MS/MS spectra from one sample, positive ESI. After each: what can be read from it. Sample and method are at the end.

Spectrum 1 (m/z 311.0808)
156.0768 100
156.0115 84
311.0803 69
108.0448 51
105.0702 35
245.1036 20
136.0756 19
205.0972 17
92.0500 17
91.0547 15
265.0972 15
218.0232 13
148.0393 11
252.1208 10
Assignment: Level 3: C12H14N4O4S | [M+H]+ | Sulfadimethoxine or isomer | COc1cc(NS(=O)(=O)c2ccc(N)cc2)nc(OC)n1 Alternative with the same formula: Sulfadoxine (COc1ncnc(NS(=O)(=O)c2ccc(N)cc2)c1OC). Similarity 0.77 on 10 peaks. tR 3.2 min.
Peak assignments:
- 92.0500 = C6H6N+
- 108.0448 = C6H6NO+
- 156.0115 = C6H6NO2S+
- 156.0768 = C6H10N3O2+
- 218.0232 = C6H8N3O4S+ (loss of C6H7N)
- 245.1036 = C12H13N4O2+ (loss of H2O2S)
- 311.0803 = C12H15N4O4S+ precursor

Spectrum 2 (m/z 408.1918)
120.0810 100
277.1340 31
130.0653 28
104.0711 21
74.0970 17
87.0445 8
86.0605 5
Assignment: Ion C23H26N3O4+, likely [M+H]+ of C23H25N3O4; structure open. Estimated probability 0.96. tR 3.2 min.
Peak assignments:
- 74.0970 = C4H12N+
- 86.0605 = C4H8NO+
- 87.0445 = C4H7O2+
- 104.0711 = C4H10NO2+
- 120.0810 = C8H10N+
- 130.0653 = C9H8N+
- 277.1340 = C18H17N2O+
Structure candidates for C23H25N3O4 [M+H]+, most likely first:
- O=C(O)CCCNC(=O)C(Cc1ccccc1)NC(=O)Cc1c[nH]c2ccccc12 (in silico): 21%
- other: 79%

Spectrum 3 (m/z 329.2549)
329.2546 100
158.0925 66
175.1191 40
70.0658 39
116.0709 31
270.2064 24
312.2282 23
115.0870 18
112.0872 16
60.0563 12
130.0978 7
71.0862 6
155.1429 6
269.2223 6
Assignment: Neutral formula C16H32N4O3 ([M+H]+); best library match C10:0 N-Acyl Arginine, SMILES CCCCCCCCCC(=O)NC(CCCN=C(N)N)C(=O)O. No standard was run, so an isomer is possible. tR 3.2 min.
Peak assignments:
- 70.0658 = C4H8N+
- 71.0862 = C5H11+
- 112.0872 = C5H10N3+
- 115.0870 = C5H11N2O+
- 116.0709 = C5H10NO2+
- 130.0978 = C5H12N3O+
- 155.1429 = C10H19O+
- 158.0925 = C6H12N3O2+
- 175.1191 = C6H15N4O2+
- 269.2223 = C15H29N2O2+ (loss of CH4N2O)
- 270.2064 = C15H28NO3+ (loss of CH5N3)
- 312.2282 = C16H30N3O3+ (loss of NH3)
- 329.2546 = C16H33N4O3+ precursor

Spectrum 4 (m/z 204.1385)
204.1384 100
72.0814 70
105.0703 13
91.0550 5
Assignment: The ion is C13H18NO+. Estimated probability 1.00. tR 3.3 min.
Peak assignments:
- 72.0814 = C4H10N+
- 91.0550 = C7H7+
- 105.0703 = C8H9+ (loss of C5H9NO)
- 204.1384 = C13H18NO+ precursor
Structure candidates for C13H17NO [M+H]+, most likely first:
- 3-phenyl-1-(pyrrolidin-1-yl)propan-1-one, O=C(CCc1ccccc1)N1CCCC1: 46%
- other: 54%

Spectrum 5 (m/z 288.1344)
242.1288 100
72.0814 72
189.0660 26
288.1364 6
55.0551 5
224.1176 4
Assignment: The ion is C15H18N3O3+. Estimated probability 1.00. tR 3.3 min.
Peak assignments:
- 55.0551 = C4H7+
- 72.0814 = C4H10N+
- 189.0660 = C10H9N2O2+ (loss of C5H9NO)
- 242.1288 = C14H16N3O+ (loss of CH2O2)
- 288.1364 = C15H18N3O3+ precursor

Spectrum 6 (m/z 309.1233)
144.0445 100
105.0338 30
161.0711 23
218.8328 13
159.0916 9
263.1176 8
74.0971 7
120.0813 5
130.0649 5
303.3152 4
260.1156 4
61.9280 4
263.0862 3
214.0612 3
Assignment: Ion C18H17N2O3+, likely [M+H]+ of C18H16N2O3; structure open. Estimated probability 0.97. tR 3.3 min.
Peak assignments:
- 105.0338 = C7H5O+
- 120.0813 = C8H10N+
- 130.0649 = C9H8N+
- 144.0445 = C9H6NO+
- 159.0916 = C10H11N2+
- 161.0711 = C9H9N2O+
- 263.1176 = C17H15N2O+ (loss of CH2O2)
Structure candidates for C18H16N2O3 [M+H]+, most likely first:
- N-Benzoyl-L-Tryptophan, O=C(NC(Cc1c[nH]c2ccccc12)C(=O)O)c1ccccc1: 10%
- 2-(1H-indole-2-carbonylamino)-3-phenylpropanoic acid, O=C(NC(Cc1ccccc1)C(=O)O)c1cc2ccccc2[nH]1: 5%
- other: 85%

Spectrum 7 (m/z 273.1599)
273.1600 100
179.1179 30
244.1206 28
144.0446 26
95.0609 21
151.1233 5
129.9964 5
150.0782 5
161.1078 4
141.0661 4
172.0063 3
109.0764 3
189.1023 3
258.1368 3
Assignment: Ion C16H21N2O2+, likely [M+H]+ of C16H20N2O2; structure open. Estimated probability 0.95. tR 3.3 min.
Peak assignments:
- 95.0609 = C5H7N2+
- 109.0764 = C6H9N2+
- 141.0661 = C6H9N2O2+
- 144.0446 = C9H6NO+
- 150.0782 = C8H10N2O+•
- 151.1233 = C9H15N2+
- 161.1078 = C10H13N2+
- 179.1179 = C10H15N2O+ (loss of C6H6O)
- 189.1023 = C11H13N2O+ (loss of C5H8O)
- 244.1206 = C14H16N2O2+•
- 273.1600 = C16H21N2O2+ precursor

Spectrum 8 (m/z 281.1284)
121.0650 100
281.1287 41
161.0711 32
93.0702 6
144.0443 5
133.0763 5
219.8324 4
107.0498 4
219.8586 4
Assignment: Ion C17H17N2O2+, likely [M+H]+ of C17H16N2O2; structure open. Estimated probability 0.76. tR 3.3 min.
Peak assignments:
- 93.0702 = C7H9+
- 121.0650 = C8H9O+
- 133.0763 = C8H9N2+
- 144.0443 = C9H6NO+
- 161.0711 = C9H9N2O+
- 281.1287 = C17H17N2O2+ precursor
Structure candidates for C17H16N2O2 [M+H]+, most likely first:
- O=C1Nc2ccccc2C1C=NCCc1ccc(O)cc1: 6%
- N-[2-(4-hydroxyphenyl)ethyl]-1H-indole-2-carboxamide, O=C(NCCc1ccc(O)cc1)c1cc2ccccc2[nH]1: 4%
- other: 90%

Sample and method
Sample origin: Bacillus subtilis
Treatment: sulfadimethoxine
Dataset: ChemProp2-Xenobiotic Metabolism
Tags: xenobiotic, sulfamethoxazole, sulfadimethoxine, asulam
